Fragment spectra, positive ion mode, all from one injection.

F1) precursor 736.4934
73.0767 (56), 74.0971 (145, C4H12N+), 79.0548 (68, C6H7+), 81.0704 (84, C6H9+), 93.0703 (62, C7H9+), 95.0859 (116, C7H11+), 107.0857 (78, C8H11+), 109.1014 (101, C8H13+), 121.1012 (173, C9H13+), 135.1169 (72, C10H15+), 405.8001 (74), 595.4717 (999), 680.6690 (97), 736.4899 (56, C41H71NO8P+ (precursor))
Annotation?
Lipid: PE 36:6 (C41H70NO8P, [M+H]+). Observed at 1727 s.

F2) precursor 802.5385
59.0499 (70, C3H7O+), 86.0970 (309, C5H12N+), 117.0912 (60, C6H13O2+), 140.0931 (55), 146.9817 (995, C2H5NaO4P+), 184.0732 (269), 217.7732 (90), 217.7788 (159), 217.7853 (73), 597.4871 (239), 619.4692 (999), 622.6132 (92), 743.4628 (177, C41H69NaO8P+ (loss of C3H9N)), 802.5355 (83, C44H78NNaO8P+ (precursor))
Identity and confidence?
Ion C44H78NNaO8P+, likely [M+Na]+ of C44H78NO8P; structure open. Observed at 1713 s.

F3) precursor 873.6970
81.0704 (20, C6H9+), 93.0704 (16, C7H9+), 95.0859 (23, C7H11+), 121.1013 (27, C9H13+), 133.1011 (13, C10H13+), 135.1169 (14, C10H15+), 215.0260 (15), 215.0325 (41, C10H8NaO4+), 301.2136 (26, C18H30NaO2+), 573.4875 (155), 595.4698 (282, C37H64NaO4+), 617.4536 (136, C39H62NaO4+), 788.5172 (43), 873.6929 (999, C55H94NaO6+ (precursor))
What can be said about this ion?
Ion C55H94NaO6+, likely [M+Na]+ of C55H94O6; structure open. Observed at 1723 s.

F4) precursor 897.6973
81.0704 (29, C6H9+), 95.0859 (27, C7H11+), 107.0858 (14, C8H11+), 109.1014 (14, C8H13+), 117.0911 (19, C6H13O2+), 121.1014 (27, C9H13+), 133.1011 (13, C10H13+), 135.1168 (14, C10H15+), 301.2135 (26, C18H30NaO2+), 595.4724 (87), 597.4878 (106), 617.4534 (150, C39H62NaO4+), 619.4694 (263, C39H64NaO4+), 897.6935 (999, C57H94NaO6+ (precursor))
Annotation?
Ion C57H94NaO6+, likely [M+Na]+ of C57H94O6; structure open. Class: Glycerolipids. Observed at 1733 s.

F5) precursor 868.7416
67.0549 (93, C5H7+), 71.0862 (91, C5H11+), 81.0705 (169, C6H9+), 93.0703 (116, C7H9+), 95.0859 (243, C7H11+), 107.0857 (102, C8H11+), 109.1014 (141, C8H13+), 121.1014 (204, C9H13+), 133.1011 (99, C10H13+), 135.1169 (191, C10H15+), 149.1324 (107, C11H17+), 261.2212 (246, C18H29O+), 573.4875 (999, C37H65O4+), 595.4717 (439, C39H63O4+)
Best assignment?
triacylglycerol; TG 52:6; C55H94O6; [M+NH4]+. Only the total of carbons and double bonds is known. Observed at 1710 s.

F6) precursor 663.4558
439.2028 (195, C26H32O4P+), 495.2653 (999, C30H40O4P+), 551.3279 (615, C34H48O4P+), 607.3906 (207, C38H56O4P+ (loss of C4H8)), 663.4528 (30, C42H64O4P+ (precursor))
What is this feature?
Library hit: Tris(2,4-di-tert-butylphenyl)phosphate; C42H63O4P; [M+H]+; CC(C)(C)c1ccc(OP(=O)(Oc2ccc(C(C)(C)C)cc2C(C)(C)C)Oc2ccc(C(C)(C)C)cc2C(C)(C)C)c(C(C)(C)C)c1. Observed at 1719 s.

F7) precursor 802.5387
59.0498 (53, C3H7O+), 81.0704 (40, C6H9+), 86.0969 (240, C5H12N+), 117.0911 (38), 146.9816 (955, C2H5NaO4P+), 184.0731 (327), 188.0082 (80, C4H8NNaO4P+), 233.1750 (37), 404.6956 (37), 597.4874 (148), 619.4693 (999), 680.6445 (69), 743.4617 (185, C41H69NaO8P+ (loss of C3H9N)), 802.5358 (92, C44H78NNaO8P+ (precursor))
Annotation?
Ion C44H78NNaO8P+, likely [M+Na]+ of C44H78NO8P; structure open. Observed at 1725 s.

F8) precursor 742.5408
57.0706 (62, C4H9+), 59.0498 (75, C3H7O+), 81.0704 (59, C6H9+), 85.1017 (57, C6H13+), 95.0858 (125, C7H11+), 97.1015 (74, C7H13+), 121.1014 (90, C9H13+), 184.0732 (733, C5H15NO4P+), 216.8418 (645), 405.9115 (92), 405.9267 (95), 405.9408 (70), 601.5189 (999, C39H69O4+), 734.3794 (63)
Annotation?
Composition C41H77NO8P+; not identified further. Observed at 1736 s.

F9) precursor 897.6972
81.0704 (29, C6H9+), 83.0861 (13, C6H11+), 93.0702 (21, C7H9+), 95.0859 (29, C7H11+), 109.1013 (28, C8H13+), 121.1013 (30, C9H13+), 135.1167 (23, C10H15+), 149.1325 (16, C11H17+), 301.2137 (29, C18H30NaO2+), 595.4720 (86), 597.4872 (141), 617.4535 (190, C39H62NaO4+), 619.4691 (280, C39H64NaO4+), 897.6931 (999, C57H94NaO6+ (precursor))
Annotation?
Ion C57H94NaO6+, likely [M+Na]+ of C57H94O6; structure open. Observed at 1714 s.

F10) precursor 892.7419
81.0704 (303, C6H9+), 93.0703 (257, C7H9+), 95.0860 (288, C7H11+), 107.0858 (189, C8H11+), 109.1016 (184, C8H13+), 121.1014 (357, C9H13+), 135.1169 (217, C10H15+), 146.9817 (401), 149.1325 (150, C11H17+), 261.2214 (208, C18H29O+), 595.4719 (552, C39H63O4+), 597.4877 (999, C39H65O4+), 687.6282 (142, C45H83O4+), 709.6101 (297)
Annotation?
Composition C57H98NO6+; not identified further. Observed at 1733 s.

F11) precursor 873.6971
81.0705 (16, C6H9+), 93.0703 (14, C7H9+), 95.0860 (27, C7H11+), 107.0858 (14, C8H11+), 109.1014 (18, C8H13+), 121.1013 (21, C9H13+), 135.1169 (14, C10H15+), 239.2369 (13, C16H31O+), 301.2136 (35, C18H30NaO2+), 573.4875 (134), 595.4700 (287), 617.4537 (125, C39H62NaO4+), 788.5172 (41), 873.6932 (999, C55H94NaO6+ (precursor))
Identity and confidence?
Ion C55H94NaO6+, likely [M+Na]+ of C55H94O6; structure open. Observed at 1714 s.

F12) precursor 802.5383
59.0499 (70, C3H7O+), 86.0970 (285, C5H12N+), 146.9817 (916, C2H5NaO4P+), 184.0732 (251), 188.0082 (103, C4H8NNaO4P+), 217.7695 (52), 217.7743 (54), 217.7790 (42), 304.3636 (44), 597.4875 (246), 619.4693 (999), 680.0181 (44), 743.4622 (174, C41H69NaO8P+ (loss of C3H9N)), 802.5355 (114, C44H78NNaO8P+ (precursor))
What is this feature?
Ion C44H78NNaO8P+, likely [M+Na]+ of C44H78NO8P; structure open. Observed at 1737 s.

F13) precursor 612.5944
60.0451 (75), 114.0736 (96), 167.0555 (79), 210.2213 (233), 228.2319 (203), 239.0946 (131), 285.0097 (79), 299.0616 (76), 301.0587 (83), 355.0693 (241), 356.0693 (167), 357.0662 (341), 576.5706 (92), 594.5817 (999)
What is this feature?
Not annotated. Observed at 1708 s.

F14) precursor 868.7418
81.0705 (173, C6H9+), 83.0861 (89, C6H11+), 93.0703 (120, C7H9+), 95.0859 (217, C7H11+), 107.0857 (92, C8H11+), 109.1013 (143, C8H13+), 121.1014 (205, C9H13+), 133.1011 (103, C10H13+), 135.1167 (142, C10H15+), 147.1166 (93, C11H15+), 149.1324 (98, C11H17+), 261.2211 (265, C18H29O+), 573.4873 (999, C37H65O4+), 595.4716 (444, C39H63O4+)
Best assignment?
[M+NH4]+ of TG 52:6, C55H94O6 (rule-based lipid annotation). Only the total of carbons and double bonds is known. Observed at 1720 s.

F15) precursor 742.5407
59.0499 (191, C3H7O+), 84.0605 (73), 95.0860 (120, C7H11+), 97.1015 (73, C7H13+), 109.1013 (94, C8H13+), 117.0914 (149, C6H13O2+), 121.1014 (97, C9H13+), 123.1170 (93, C9H15+), 184.0732 (853, C5H15NO4P+), 217.7757 (272), 217.7812 (240), 217.7874 (106), 304.3665 (70), 601.5186 (999, C39H69O4+)
Annotation?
Composition C41H77NO8P+; not identified further. Observed at 1709 s.

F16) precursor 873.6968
81.0705 (22, C6H9+), 93.0704 (14, C7H9+), 95.0859 (28, C7H11+), 107.0859 (13, C8H11+), 109.1015 (18, C8H13+), 121.1013 (28, C9H13+), 135.1169 (14, C10H15+), 239.2370 (11), 301.2136 (35, C18H30NaO2+), 573.4875 (149), 595.4699 (315), 617.4537 (145, C39H62NaO4+), 788.5176 (43), 873.6931 (999, C55H94NaO6+ (precursor))
What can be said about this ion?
Ion C55H94NaO6+, likely [M+Na]+ of C55H94O6; structure open. Observed at 1732 s.

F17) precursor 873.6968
81.0704 (15, C6H9+), 93.0703 (17, C7H9+), 95.0859 (21, C7H11+), 107.0858 (12, C8H11+), 109.1014 (14, C8H13+), 121.1013 (28, C9H13+), 135.1167 (14, C10H15+), 239.2370 (10), 301.2137 (27, C18H30NaO2+), 573.4875 (150), 595.4698 (283, C37H64NaO4+), 617.4537 (127, C39H62NaO4+), 788.5173 (28), 873.6931 (999, C55H94NaO6+ (precursor))
Which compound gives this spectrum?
Ion C55H94NaO6+, likely [M+Na]+ of C55H94O6; structure open. Observed at 1741 s.

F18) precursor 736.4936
74.0970 (102, C4H12N+), 79.0548 (65, C6H7+), 81.0704 (126, C6H9+), 93.0703 (92, C7H9+), 95.0859 (88, C7H11+), 107.0857 (96, C8H11+), 109.1015 (79, C8H13+), 121.1013 (149, C9H13+), 135.1168 (106, C10H15+), 147.1169 (61, C11H15+), 261.2214 (69, C18H29O+), 304.2634 (62, C20H34NO+), 595.4719 (999, C39H63O4+), 679.5149 (74)
Identity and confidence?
Level 3: PE 36:6 | C41H70NO8P | [M+H]+. Only the total of carbons and double bonds is known. Observed at 1736 s.

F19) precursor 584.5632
60.0451 (66, C2H6NO+), 81.0704 (35), 95.0859 (46, C7H11+), 196.2061 (32), 198.2217 (40, C13H28N+), 210.2215 (279, C14H28N+), 214.2160 (30), 228.2322 (370, C14H30NO+), 246.2430 (40, C14H32NO2+), 304.3658 (53), 356.3519 (77, C22H46NO2+), 405.4941 (44), 548.5405 (98, C36H70NO2+ (loss of 2 H2O)), 566.5504 (999, C36H72NO3+ (loss of H2O))
Best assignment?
Ion C36H74NO4+, likely [M+H]+ of C36H73NO4; structure open. Observed at 1714 s.

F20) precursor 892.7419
67.0549 (170, C5H7+), 81.0704 (313, C6H9+), 93.0703 (208, C7H9+), 95.0859 (358, C7H11+), 107.0858 (169, C8H11+), 109.1014 (182, C8H13+), 121.1013 (301, C9H13+), 135.1168 (250, C10H15+), 146.9817 (322), 214.9361 (399), 261.2213 (284, C18H29O+), 595.4719 (429, C39H63O4+), 597.4874 (999, C39H65O4+), 709.6099 (196)
What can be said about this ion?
[M+NH4]+ of TG 54:8, C57H94O6 (rule-based lipid annotation). Only the total of carbons and double bonds is known. Observed at 1714 s.

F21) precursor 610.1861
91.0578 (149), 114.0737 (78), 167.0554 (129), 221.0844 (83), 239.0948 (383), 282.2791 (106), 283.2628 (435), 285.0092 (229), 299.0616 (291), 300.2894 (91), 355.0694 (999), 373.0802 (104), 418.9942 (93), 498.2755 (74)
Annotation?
No confident match or formula. Observed at 1714 s.

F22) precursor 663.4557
439.2030 (207, C26H32O4P+), 495.2655 (999, C30H40O4P+), 551.3282 (582, C34H48O4P+), 607.3907 (194, C38H56O4P+ (loss of C4H8))
Which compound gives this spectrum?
Putatively Tris(2,4-di-tert-butylphenyl)phosphate (C42H63O4P, [M+H]+): CC(C)(C)c1ccc(OP(=O)(Oc2ccc(C(C)(C)C)cc2C(C)(C)C)Oc2ccc(C(C)(C)C)cc2C(C)(C)C)c(C(C)(C)C)c1. Observed at 1710 s.

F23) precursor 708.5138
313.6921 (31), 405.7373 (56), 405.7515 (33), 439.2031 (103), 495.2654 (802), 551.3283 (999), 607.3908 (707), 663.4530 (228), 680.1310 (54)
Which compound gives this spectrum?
Unassigned. Observed at 1732 s.

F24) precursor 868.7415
81.0705 (189, C6H9+), 83.0861 (97, C6H11+), 93.0703 (119, C7H9+), 95.0859 (227, C7H11+), 107.0857 (98, C8H11+), 109.1014 (141, C8H13+), 121.1013 (198, C9H13+), 123.1170 (97, C9H15+), 133.1011 (96, C10H13+), 135.1168 (148, C10H15+), 215.1261 (134), 261.2211 (255, C18H29O+), 573.4874 (999, C37H65O4+), 595.4717 (396, C39H63O4+)
Identity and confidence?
Lipid: TG 52:6 (C55H94O6, [M+NH4]+). Sum composition; the individual chains are not resolved. Observed at 1729 s.

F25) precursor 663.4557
439.2030 (191, C26H32O4P+), 495.2654 (999, C30H40O4P+), 551.3282 (543, C34H48O4P+), 607.3910 (148, C38H56O4P+ (loss of C4H8))
What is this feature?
Level 2: Tris(2,4-di-tert-butylphenyl)phosphate | C42H63O4P | [M+H]+ | CC(C)(C)c1ccc(OP(=O)(Oc2ccc(C(C)(C)C)cc2C(C)(C)C)Oc2ccc(C(C)(C)C)cc2C(C)(C)C)c(C(C)(C)C)c1 No standard was run, so an isomer is possible. Co-elutes with F23, which gives this ion as a fragment: possibly formed in the source. Observed at 1729 s.

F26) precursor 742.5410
59.0499 (234, C3H7O+), 81.0705 (78, C6H9+), 83.0861 (85, C6H11+), 93.0703 (86, C7H9+), 95.0859 (170, C7H11+), 117.0912 (107, C6H13O2+), 175.1328 (92, C9H19O3+), 184.0733 (757, C5H15NO4P+), 304.3774 (84), 405.8498 (78), 405.8636 (83), 601.5186 (999, C39H69O4+), 680.5151 (93), 680.5469 (121)
Best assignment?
Composition C41H77NO8P+; not identified further. Observed at 1718 s.

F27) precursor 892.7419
67.0548 (156, C5H7+), 81.0704 (242, C6H9+), 93.0703 (181, C7H9+), 95.0859 (318, C7H11+), 107.0857 (188, C8H11+), 109.1014 (170, C8H13+), 121.1013 (327, C9H13+), 135.1168 (200, C10H15+), 146.9816 (386), 214.9332 (432), 261.2210 (246, C18H29O+), 595.4714 (472, C39H63O4+), 597.4871 (999, C39H65O4+), 709.6096 (231)
Identity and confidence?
Composition C57H98NO6+; not identified further. Observed at 1723 s.

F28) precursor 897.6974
67.0548 (15, C5H7+), 81.0705 (37, C6H9+), 93.0702 (18, C7H9+), 95.0859 (32, C7H11+), 109.1014 (12, C8H13+), 117.0912 (19, C6H13O2+), 121.1014 (30, C9H13+), 135.1166 (18, C10H15+), 301.2136 (15, C18H30NaO2+), 595.4717 (73), 597.4873 (126), 617.4535 (153, C39H62NaO4+), 619.4690 (235, C39H64NaO4+), 897.6931 (999, C57H94NaO6+ (precursor))
Which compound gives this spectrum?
Ion C57H94NaO6+, likely [M+Na]+ of C57H94O6; structure open. Class: Glycerolipids. Observed at 1723 s.

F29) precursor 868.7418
67.0549 (82, C5H7+), 81.0705 (179, C6H9+), 93.0703 (111, C7H9+), 95.0860 (214, C7H11+), 107.0858 (104, C8H11+), 109.1014 (142, C8H13+), 121.1013 (205, C9H13+), 135.1168 (168, C10H15+), 149.1325 (110, C11H17+), 161.1324 (90, C12H17+), 239.2372 (84, C16H31O+), 261.2212 (259, C18H29O+), 573.4875 (999, C37H65O4+), 595.4717 (361, C39H63O4+)
Best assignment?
[M+NH4]+ of TG 52:6, C55H94O6 (rule-based lipid annotation). Observed at 1738 s.

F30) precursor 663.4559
215.1212 (43), 215.1277 (66), 439.2030 (188, C26H32O4P+), 495.2655 (999, C30H40O4P+), 551.3282 (549, C34H48O4P+), 607.3907 (197, C38H56O4P+ (loss of C4H8))
Identity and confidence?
Putatively Tris(2,4-di-tert-butylphenyl)phosphate (C42H63O4P, [M+H]+): CC(C)(C)c1ccc(OP(=O)(Oc2ccc(C(C)(C)C)cc2C(C)(C)C)Oc2ccc(C(C)(C)C)cc2C(C)(C)C)c(C(C)(C)C)c1. Observed at 1738 s.

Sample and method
Sample origin: Euploea core
Instrument: Q Exactive
Study design: Untargeted metabolomics of a gut segment (midgut, MG1) from the butterfly Euploea core.
Study: Euploeacore ECMG1gutsegment untargeted mzxml
Repository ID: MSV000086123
